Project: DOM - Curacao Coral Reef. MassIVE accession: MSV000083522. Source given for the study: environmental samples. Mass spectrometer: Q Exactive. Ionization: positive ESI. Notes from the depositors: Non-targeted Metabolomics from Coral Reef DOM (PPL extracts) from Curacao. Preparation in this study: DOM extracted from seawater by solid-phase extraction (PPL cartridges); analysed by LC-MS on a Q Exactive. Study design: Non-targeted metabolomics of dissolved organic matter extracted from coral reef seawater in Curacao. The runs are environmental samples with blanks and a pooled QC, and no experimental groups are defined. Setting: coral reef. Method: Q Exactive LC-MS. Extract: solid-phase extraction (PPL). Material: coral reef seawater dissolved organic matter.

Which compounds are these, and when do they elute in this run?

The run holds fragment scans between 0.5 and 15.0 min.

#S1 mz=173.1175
97.0649=100 C6H9O+ loss of C3H8O2; 115.0755=84 C6H11O2+ loss of C3H6O; 75.0444=24 C3H7O2+ loss of C6H10O; 79.0545=10 C6H7+ loss of C3H10O3; 87.0806=9 C5H11O+ loss of C4H6O2; 150.0145=6; 81.0701=6 C6H9+ loss of C3H8O3; 127.0755=4 C7H11O2+ loss of C2H6O; 137.0964=4 C9H13O+ loss of 2 H2O; 95.0858=4; 122.0194=4; 85.0649=4; 155.1069=3; 109.0648=3; 93.0699=3; 95.0493=3; 109.1012=2
#S2 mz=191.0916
115.0754=100 C6H11O2+ loss of C2H4O3; 97.0649=69 C6H9O+ loss of C2H6O4; 87.0442=27 C4H7O2+ loss of C4H8O3; 75.0444=13 C3H7O2+ loss of C5H8O3; 87.0806=7 C5H11O+ loss of C3H4O4; 79.0545=4 C6H7+ loss of C2H8O5; 105.0548=4
#S3 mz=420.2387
420.2386=100 C23H34NO6+ precursor; 102.0915=33 C5H12NO+; 402.2281=33 C23H32NO5+ loss of H2O; 135.0805=17 C9H11O+; 84.0810=12 C5H10N+; 173.0963=11 C12H13O+; 225.1123=6 C12H17O4+ loss of C11H17NO2; 104.9828=5 C2HO5+; 178.1228=4 C11H16NO+; 207.1018=4 C12H15O3+; 83.0494=2 C5H7O+; 384.2196=1; 111.0863=1; 189.0912=1; 266.1210=1; 284.1315=1; 107.0493=1; 191.1068=1; 286.1803=1; 210.0944=1; 151.0758=1; 342.1729=1
#S4 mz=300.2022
283.1755=100 C12H27O7+ loss of NH3; 75.0444=89 C3H7O2+; 133.0860=87 C6H13O3+ loss of C6H17NO4; 115.0755=35 C6H11O2+ loss of C6H19NO5; 191.1278=23 C9H19O4+ loss of C3H11NO3; 173.1174=22 C9H17O3+ loss of C3H13NO4; 97.0649=15 C6H9O+; 113.0598=13 C6H9O2+ loss of C6H21NO5; 99.0806=13 C6H11O+; 117.0911=12 C6H13O2+ loss of C6H17NO5; 167.0916=9 C6H15O5+ loss of C6H15NO2; 131.0703=7 C6H11O3+ loss of C6H19NO4; 282.0962=6; 177.1149=6; 91.0391=5 C3H7O3+; 149.0810=5 C6H13O4+ loss of C6H17NO3; 103.0753=4 C5H11O2+ loss of C7H19NO5; 236.0915=3; 265.1062=3; 93.0546=3; 101.0964=3; 89.0598=3; 151.0966=3; 119.0706=3; 87.0442=3; 282.1308=3; 282.1713=2; 85.0649=2; 207.1228=2; 209.1387=2; 264.0864=2; 247.0959=2
#S5 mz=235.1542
83.0493=100 C5H7O+ loss of C6H16O4; 101.0598=12 C5H9O2+ loss of C6H14O3; 141.0910=12 C8H13O2+ loss of C3H10O3; 159.1017=7 C8H15O3+ loss of C3H8O2; 86.0966=6; 85.0650=6 C5H9O+ loss of C6H14O4; 87.0442=5 C4H7O2+ loss of C7H16O3; 203.1179=4; 129.0911=3; 127.0755=3
#S6 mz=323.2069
99.0442=100 C5H7O2+; 83.0494=52 C5H7O+; 127.0754=40 C7H11O2+ loss of C8H20O5; 101.0598=39 C5H9O2+; 189.1122=24 C9H17O4+ loss of C6H14O3; 85.0650=22 C5H9O+; 87.0442=18 C4H7O2+; 207.1228=16 C9H19O5+ loss of C6H12O2; 117.0911=15 C6H13O2+; 81.0701=12 C6H9+; 323.2068=10 C15H31O7+ precursor; 159.1017=8 C8H15O3+ loss of C7H16O4; 157.0861=8 C8H13O3+ loss of C7H18O4; 141.0911=6 C8H13O2+ loss of C7H18O5; 131.0704=6 C6H11O3+ loss of C9H20O4; 247.1545=5 C12H23O5+ loss of C3H8O2; 109.0649=5 C7H9O+; 129.0910=4 C7H13O2+ loss of C8H18O5; 145.0860=4 C7H13O3+ loss of C8H18O4; 115.0754=3; 111.0805=3
#S7 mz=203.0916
111.0442=100 C6H7O2+ loss of C3H8O3; 101.0599=67 C5H9O2+ loss of C4H6O3; 129.0548=60 C6H9O3+ loss of C3H6O2; 203.0915=50 C9H15O5+ precursor; 83.0494=33 C5H7O+ loss of C4H8O4; 147.0653=18 C6H11O4+ loss of C3H4O; 123.0806=6 C8H11O+ loss of CH4O4; 139.0756=5 C8H11O2+ loss of CH2O2 + H2O; 157.0863=5 C8H13O3+ loss of CH2O2; 125.0598=5 C7H9O2+ loss of C2H6O3; 97.0649=3; 185.1077=3; 167.0707=3; 185.0706=3; 185.0820=2; 95.0493=2; 141.0550=2
#S8 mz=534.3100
194.1176=100 C11H16NO2+; 178.1227=96 C11H16NO+; 135.0805=18 C9H11O+; 516.2993=15 C26H46NO7S+ loss of H2O; 151.0755=11 C9H11O2+; 133.0648=10 C9H9O+; 173.0963=8 C12H13O+; 115.0754=8 C6H11O2+; 189.0911=6 C12H13O2+; 105.0700=5 C8H9+; 165.0370=3; 161.0961=3; 191.1067=3; 176.1072=3; 97.0648=2; 534.3103=2 C26H48NO8S+ precursor
#S9 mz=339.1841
147.0475=100 C6H11O2S+ loss of C9H20O4; 205.0895=52 C9H17O3S+ loss of C6H14O3; 117.0911=26 C6H13O2+; 321.1728=19 C15H29O5S+ loss of H2O; 113.0420=16 C6H9S+; 75.0266=14 C3H7S+; 91.0213=13 C3H7OS+; 115.0755=12 C6H11O2+; 187.0788=10; 129.0369=8 C6H9OS+; 103.0213=8 C4H7OS+; 263.1313=7 C12H23O4S+ loss of C3H8O2; 131.0527=7 C6H11OS+; 175.1331=7 C9H19O3+ loss of C6H12O3S; 101.0421=5 C5H9S+; 97.0649=4 C6H9O+; 87.0264=4; 89.0421=3; 145.0320=3; 339.1834=3 C15H31O6S+ precursor; 79.0545=3; 265.1467=3; 275.1281=2; 321.1340=2; 113.0593=2
#S10 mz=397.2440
117.0911=100 C6H13O2+; 131.0703=59 C6H11O3+; 75.0444=52 C3H7O2+; 115.0754=52 C6H11O2+; 149.0810=35 C6H13O4+; 129.0546=34 C6H9O3+; 397.2460=32 C18H37O9+ precursor; 175.1330=22 C9H19O3+; 263.1497=22 C12H23O6+ loss of C6H14O3; 87.0442=20 C4H7O2+; 205.1069=20 C9H17O5+ loss of C9H20O4; 361.1288=17; 97.0648=17 C6H9O+; 333.1336=17; 223.1172=15 C9H19O6+ loss of C9H18O3; 379.1383=15; 315.1235=14; 113.0597=14 C6H9O2+; 287.1279=13; 187.0964=12 C9H15O4+; 83.0493=12 C5H7O+; 101.0598=11 C5H9O2+; 273.1127=11; 133.0858=11 C6H13O3+; 269.1170=10; 343.1176=9; 351.1450=9; 245.1176=8; 127.0753=8 C7H11O2+; 199.1117=8 C14H15O+ loss of C4H22O8; 241.1232=8; 227.1073=7; 281.1603=7 C12H25O7+ loss of C6H12O2; 267.1802=7 C12H27O6+ loss of C6H10O3; 380.1353=7; 319.1194=7
#S11 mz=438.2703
115.0755=100 C6H11O2+; 97.0650=20 C6H9O+; 127.0755=14 C7H11O2+; 83.0494=9 C5H7O+; 87.0443=7 C4H7O2+; 201.1123=5 C10H17O4+; 125.0598=4 C7H9O2+; 81.0702=3; 109.0650=3; 141.0912=2; 143.0705=2; 87.0806=2
#S12 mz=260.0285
242.0178=100 C10H13BrNO+ loss of H2O; 196.9598=20 C8H6BrO+ loss of C2H9NO; 214.9705=14 C8H8BrO2+ loss of C2H7N; 260.0298=7 C10H15BrNO2+ precursor; 168.9649=4 C7H6Br+ loss of C3H9NO2; 198.9756=2
#S13 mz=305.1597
127.0755=100 C7H11O2+ loss of C7H14O5; 125.0599=93 C7H9O2+ loss of C7H16O5; 83.0494=64 C5H7O+; 97.0649=54 C6H9O+; 143.0704=54 C7H11O3+ loss of C7H14O4; 87.0442=44 C4H7O2+; 199.0966=27 C10H15O4+ loss of C4H10O3; 139.0755=19 C8H11O2+ loss of C6H14O5; 129.0547=15 C6H9O3+ loss of C8H16O4; 93.0701=12 C7H9+; 113.0598=12 C6H9O2+ loss of C8H16O5; 111.0806=10 C7H11O+ loss of C7H14O6; 79.0545=10 C6H7+; 109.0649=9 C7H9O+ loss of C7H16O6; 81.0701=8 C6H9+; 99.0442=8 C5H7O2+; 95.0856=8 C7H11+; 181.0861=7; 75.0444=7 C3H7O2+; 95.0493=7 C6H7O+; 121.0650=7 C8H9O+ loss of C6H16O6; 287.1464=6; 81.0338=3; 85.0650=3; 91.0544=3; 85.0286=3; 141.0911=3; 137.0599=3; 107.0493=3
#S14 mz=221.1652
178.1228=100 C11H16NO+ loss of C2H5N; 221.1659=20 C13H21N2O+ precursor; 105.0700=9 C8H9+ loss of C5H12N2O; 151.0755=9; 133.0649=8 C9H9O+ loss of C4H12N2; 163.1119=7 C11H15O+ loss of C2H6N2; 135.0806=4 C9H11O+ loss of C4H10N2; 176.1072=2; 203.1182=2
#S15 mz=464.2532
139.0060=100 C3H7O4S+; 117.0911=55 C6H13O2+; 197.0479=42 C6H13O5S+; 464.2553=40 C18H42NO10S+ precursor; 120.9955=22 C3H5O3S+; 175.1330=20 C9H19O3+; 157.0167=13 C3H9O5S+; 255.0899=11 C9H19O6S+; 115.0754=6 C6H11O2+; 313.1318=6; 179.0373=5 C6H11O4S+; 215.0584=4 C6H15O6S+; 331.1425=4 C12H27O8S+ loss of C6H15NO2; 447.2266=4 C18H39O10S+ loss of NH3; 101.0963=4; 99.0805=3; 233.1748=3; 195.0325=2; 273.1003=2
#S16 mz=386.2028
117.0547=100 C5H9O3+; 194.1177=94 C11H16NO2+ loss of C4H16O8; 351.1446=45; 178.1228=39 C11H16NO+; 103.0391=34 C4H7O3+; 333.1335=32; 89.0599=28 C4H9O2+; 305.1389=24; 351.1069=24; 287.1279=23; 133.0859=20 C6H13O3+; 127.0755=19 C7H11O2+; 83.0494=18 C5H7O+; 133.0650=17 C9H9O+; 369.1561=17; 323.1129=16; 151.0754=15 C9H11O2+; 315.1229=15; 369.1169=14; 87.0442=14 C4H7O2+; 323.1499=13; 305.1023=13; 259.1328=13; 115.0754=12 C6H11O2+; 105.0700=11 C8H9+; 333.0967=10; 287.0916=10; 177.1138=10; 103.0756=9 C5H11O2+; 277.1074=9; 245.1177=9; 203.1067=9 C13H15O2+ loss of C2H17NO8; 101.0598=9 C5H9O2+; 259.0971=8; 117.0911=8 C6H13O2+; 161.0811=8 C7H13O4+

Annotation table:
S1 (173.1175): The ion is C9H17O3+. Eluted at 3.2 min.
S2 (191.0916): C8H15O5+; most likely C8H14O5 as [M+H]+. No structure assigned. Eluted at 3.3 min.
S3 (420.2387): C23H34NO6+; most likely C23H33NO6 as [M+H]+. No structure assigned. Class: Benzene and substituted derivatives. (p = 0.98). Eluted at 5.5 min.
S4 (300.2022): C12H30NO7+; most likely C12H26O7 as [M+NH4]+. No structure assigned. Eluted at 2.9 min.
S5 (235.1542): The ion is C11H23O5+. (p = 0.99). Eluted at 3.9 min.
S6 (323.2069): The ion is C15H31O7+. Eluted at 5.2 min.
S7 (203.0916): C9H15O5+; most likely C9H14O5 as [M+H]+. No structure assigned. Eluted at 2.6 min.
Chance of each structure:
- 0.09 6-(2,3-dihydroxypropoxy)-6-oxohexanoic acid, O=C(O)CCCCC(=O)OCC(O)CO as [M+H-H2O]+
- 0.03 6-(oxiran-2-ylmethoxy)-6-oxohexanoic acid, O=C(O)CCCCC(=O)OCC1CO1 as [M+H]+
- 0.03 O=C1CCCCC(=O)OCC(O)CO1 as [M+H]+ (in silico)
- 0.85 none of these
S8 (534.3100): Level 4: C26H47NO8S | [M+H]+. Eluted at 5.3 min.
S9 (339.1841): Tentative composition C15H31O6S+. Another ion of the same compound would help confirm this. (p = 0.78). Eluted at 5.3 min.
S10 (397.2440): C18H37O9+; most likely C18H36O9 as [M+H]+. No structure assigned. (p = 0.90). Eluted at 4.4 min.
S11 (438.2703): C20H40NO9+; most likely C20H36O9 as [M+NH4]+. No structure assigned. Eluted at 5.8 min.
S12 (260.0285): C10H15BrNO2+; most likely C10H14BrNO2 as [M+H]+. No structure assigned. Class: Benzene and substituted derivatives. Eluted at 3.2 min.
Chance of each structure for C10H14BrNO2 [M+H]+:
- 0.14 CN(C)Cc1cc(Br)cc(CO)c1O (in silico)
- 0.86 none of these
S13 (305.1597): Tentative composition C14H25O7+. Eluted at 4.0 min.
S14 (221.1652): The ion is C13H21N2O+. (p = 0.94). Eluted at 2.8 min.
S15 (464.2532): C18H42NO10S+; most likely C18H38O10S as [M+NH4]+. No structure assigned. (p = 0.95). Eluted at 4.6 min.
S16 (386.2028): The ion is C15H32NO10+. Eluted at 4.3 min.
